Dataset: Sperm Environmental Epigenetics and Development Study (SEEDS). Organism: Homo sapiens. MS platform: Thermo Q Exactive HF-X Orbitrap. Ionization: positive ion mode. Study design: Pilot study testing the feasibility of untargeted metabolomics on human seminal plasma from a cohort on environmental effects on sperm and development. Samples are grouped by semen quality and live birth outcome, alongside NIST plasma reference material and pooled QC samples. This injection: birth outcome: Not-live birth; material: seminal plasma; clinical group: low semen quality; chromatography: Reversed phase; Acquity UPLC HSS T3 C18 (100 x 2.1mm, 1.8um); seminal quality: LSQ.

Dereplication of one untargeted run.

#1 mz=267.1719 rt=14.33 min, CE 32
98.984	100 H4O4P+ (loss of C12H24)
155.047	13 C4H12O4P+ (loss of C8H16)
211.109	3
Which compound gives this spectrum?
Best structure, with high confidence: Tributyl phosphate, CCCCOP(=O)(OCCCC)OCCCC (C12H27O4P, [M+H]+).
Chance of each structure for C12H27O4P [M+H]+: Tributyl phosphate, CCCCOP(=O)(OCCCC)OCCCC, p=91% | none of these, p=9%

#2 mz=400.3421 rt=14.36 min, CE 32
85.028	100 C4H5O2+
400.342	84 precursor
341.268	10 C20H37O4+ (loss of C3H9N)
60.081	9 C3H10N+
144.102	3
239.236	3
Best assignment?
Ion formula C23H46NO4+; adduct and structure open.

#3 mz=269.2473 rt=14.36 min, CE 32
109.101	100 C8H13+ (loss of C9H20O2)
123.117	80 C9H15+ (loss of C8H18O2)
69.070	60 C5H9+
191.181	46 C14H23+ (loss of C3H10O2)
210.935	43
137.133	42 C10H17+ (loss of C7H16O2)
95.086	41 C7H11+ (loss of C10H22O2)
83.086	34 C6H11+ (loss of C11H22O2)
111.117	32 C8H15+ (loss of C9H18O2)
127.112	28 C8H15O+ (loss of C9H18O)
121.102	28 C9H13+ (loss of C8H20O2)
163.148	26
97.101	25 C7H13+ (loss of C10H20O2)
149.133	25
What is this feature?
Ion formula C17H33O2+; adduct and structure open.

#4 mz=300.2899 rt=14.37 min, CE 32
62.060	100 C2H8NO+
141.091	100 C8H13O2+ (loss of C10H25N)
283.265	96
211.132	83
255.859	66
245.079	48
175.044	38
272.857	30
300.290	29 precursor
253.847	27
271.856	24
125.096	22 C8H13O+ (loss of C10H25NO)
173.048	22
193.053	21
What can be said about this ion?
[M+H]+ of NAE 16:0, C18H37NO2 (rule-based lipid annotation).

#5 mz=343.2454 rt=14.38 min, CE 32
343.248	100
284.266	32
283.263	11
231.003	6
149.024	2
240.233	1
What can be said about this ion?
Not annotated.

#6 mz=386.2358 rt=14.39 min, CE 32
386.236	100 precursor
312.199	47 C17H30NO2S+ (loss of C3H6O2)
340.230	38 C19H34NO2S+ (loss of CH2O2)
132.012	37 C4H6NO2S+
266.194	10 C16H28NS+ (loss of C4H8O4)
86.006	7 C3H4NS+
130.087	6 C6H12NO2+
191.179	5 C14H23+ (loss of C6H13NO4S)
206.048	5 C7H12NO4S+ (loss of C13H24)
93.070	5 C7H9+
308.204	4 C18H30NOS+ (loss of C2H6O3)
107.085	4 C8H11+
208.206	3 C14H26N+ (loss of C6H10O4S)
121.101	3 C9H13+
Identity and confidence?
Ion formula C20H36NO4S+; adduct and structure open.

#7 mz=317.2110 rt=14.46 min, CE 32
215.143	100 C15H19O+ (loss of C5H10O2)
299.201	84 C20H27O2+ (loss of H2O)
159.081	58 C11H11O+ (loss of C9H18O2)
281.190	36 C20H25O+ (loss of 2 H2O)
145.065	23 C10H9O+ (loss of C10H20O2)
317.208	20 precursor
203.143	17 C14H19O+ (loss of C6H10O2)
191.143	12 C13H19O+ (loss of C7H10O2)
117.070	11 C9H9+
211.111	11
133.065	10 C9H9O+ (loss of C11H20O2)
147.079	8
183.117	8 C14H15+ (loss of C6H14O3)
263.179	7 C20H23+ (loss of 3 H2O)
What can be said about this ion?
Ion formula C20H29O3+; adduct and structure open.
Chance of each structure: 15-deoxy-PGJ2, CCCCCC=CC=C1C(=O)C=CC1CC=CCCCC(=O)O as [M+H]+, p=30% | delta-12-PGJ2 (LMFA03010020), CCCCCC(O)CC=C1C(=O)C=CC1CC=CCCCC(=O)O as [M+H-H2O]+, p=11% | 15-deoxy-Delta(12,14)-prostaglandin A2, CCCCCC=CC=C1C=CC(=O)C1CC=CCCCC(=O)O as [M+H]+, p=9% | none of these, p=50%

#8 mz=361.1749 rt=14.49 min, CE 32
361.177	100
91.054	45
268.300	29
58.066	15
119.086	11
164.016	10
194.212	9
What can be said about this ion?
No annotation.

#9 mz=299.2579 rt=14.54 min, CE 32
95.086	100 C7H11+
83.085	86 C6H11+
81.070	83 C6H9+
97.101	73 C7H13+
71.086	71 C5H11+
57.070	64 C4H9+
69.070	61 C5H9+
245.227	60 C18H29+ (loss of 3 H2O)
109.102	59 C8H13+ (loss of C10H22O3)
141.127	59 C9H17O+ (loss of C9H18O2)
155.143	58 C10H19O+ (loss of C8H16O2)
111.117	42 C8H15+ (loss of C10H20O3)
123.117	42 C9H15+ (loss of C9H20O3)
263.238	40 C18H31O+ (loss of 2 H2O)
Best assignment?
Ion formula C18H35O3+; adduct and structure open.

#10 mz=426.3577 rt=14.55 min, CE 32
85.028	100 C4H5O2+
426.358	92 precursor
60.081	11 C3H10N+
367.282	4
144.102	4
Identity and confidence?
Ion formula C25H48NO4+; adduct and structure open.

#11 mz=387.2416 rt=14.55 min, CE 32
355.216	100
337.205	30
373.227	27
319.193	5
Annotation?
No confident match or formula.

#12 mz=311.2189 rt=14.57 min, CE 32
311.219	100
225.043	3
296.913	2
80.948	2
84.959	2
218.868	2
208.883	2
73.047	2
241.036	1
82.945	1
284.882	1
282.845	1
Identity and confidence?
No annotation.

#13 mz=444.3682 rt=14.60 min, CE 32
444.371	100 precursor
85.028	73 C4H5O2+
80.948	11
145.048	10
408.090	8
60.081	7 C3H10N+
What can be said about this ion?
acylcarnitine; CAR 18:0;O; C25H49NO5; [M+H]+.

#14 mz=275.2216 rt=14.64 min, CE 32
257.211	100 C15H29O3+ (loss of H2O)
57.070	79 C4H9+
183.174	73 C12H23O+ (loss of C3H8O3)
95.086	65 C7H11+ (loss of C8H20O4)
71.086	57 C5H11+
109.101	56 C8H13+ (loss of C7H18O4)
85.101	44 C6H13+ (loss of C9H18O4)
81.070	19 C6H9+ (loss of C9H22O4)
83.085	19 C6H11+ (loss of C9H20O4)
201.186	16 C12H25O2+ (loss of C3H6O2)
67.054	11 C5H7+
123.116	10 C9H15+ (loss of C6H16O4)
97.100	10 C7H13+ (loss of C8H18O4)
220.881	10
Which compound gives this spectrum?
[M+H]+ of MG 12:0, C15H30O4.

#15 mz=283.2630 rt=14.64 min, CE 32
283.264	100 precursor
57.070	5 C4H9+
71.086	4 C5H11+
95.086	3 C7H11+ (loss of C11H24O2)
85.101	2 C6H13+ (loss of C12H22O2)
81.070	2 C6H9+
109.101	2 C8H13+ (loss of C10H22O2)
69.070	2 C5H9+
83.085	1 C6H11+
84.959	1
67.054	1 C5H7+
97.101	1 C7H13+ (loss of C11H22O2)
73.028	1 C3H5O2+
55.055	1 C4H7+
What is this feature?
Ion formula C18H35O2+; adduct and structure open. May be an in-source fragment.

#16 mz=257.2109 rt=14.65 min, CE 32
257.211	100 precursor
57.070	23 C4H9+
95.086	18 C7H11+ (loss of C8H18O3)
71.086	15 C5H11+ (loss of C10H18O3)
109.101	15 C8H13+ (loss of C7H16O3)
183.175	10 C12H23O+ (loss of C3H6O2)
85.101	9 C6H13+ (loss of C9H16O3)
201.185	9 C12H25O2+ (loss of C3H4O)
57.034	8 C3H5O+
81.070	6 C6H9+ (loss of C9H20O3)
83.086	5 C6H11+ (loss of C9H18O3)
67.054	4 C5H7+ (loss of C10H22O3)
97.101	3 C7H13+ (loss of C8H16O3)
123.117	3 C9H15+ (loss of C6H14O3)
Annotation?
Ion formula C15H29O3+; adduct and structure open.

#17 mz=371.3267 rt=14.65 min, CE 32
268.263	100 C17H34NO+ (loss of C4H9NO2)
283.263	6 C18H35O2+ (loss of C3H8N2O)
Best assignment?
Ion formula C21H43N2O3+; adduct and structure open.

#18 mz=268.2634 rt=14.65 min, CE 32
268.263	100 precursor
57.070	3 C4H9+
71.086	2 C5H11+ (loss of C12H23NO)
95.085	2 C7H11+ (loss of C10H23NO)
85.101	2 C6H13+ (loss of C11H21NO)
211.207	1 C14H27O+ (loss of C3H7N)
109.101	1 C8H13+ (loss of C9H21NO)
80.948	1
67.062	1
81.070	1 C6H9+ (loss of C11H25NO)
67.069	1
208.941	1
111.118	1
69.070	1 C5H9+ (loss of C12H25NO)
Identity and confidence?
Ion formula C17H34NO+; adduct and structure open.

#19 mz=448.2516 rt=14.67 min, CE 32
122.027	100 C3H8NO2S+
91.054	42 C7H7+
117.070	38 C9H9+
131.086	34 C10H11+
129.070	31 C10H9+
67.054	30 C5H7+
93.070	30 C7H9+
79.054	30 C6H7+
119.085	30 C9H11+
105.070	27 C8H9+
81.070	23 C6H9+
143.085	22 C11H11+
95.085	21 C7H11+
145.102	20 C11H13+
What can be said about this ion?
Best ion formula, uncertain: C25H38NO4S+.

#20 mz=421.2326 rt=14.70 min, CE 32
421.232	100 precursor
321.144	25 C12H27NaO6P+ (loss of C6H12O)
146.982	23 C2H5NaO4P+
221.055	8 C6H15NaO5P+
203.045	6 C6H13NaO4P+
141.088	1 C6H14NaO2+
Best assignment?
C18H39NaO7P+; most likely C18H39O7P as [M+Na]+. No structure assigned.
Chance of each structure for C18H39O7P [M+Na]+: Tri(butoxyethyl)phosphate, CCCCOCCOP(=O)(OCCOCCCC)OCCOCCCC, p=17% | none of these, p=83%
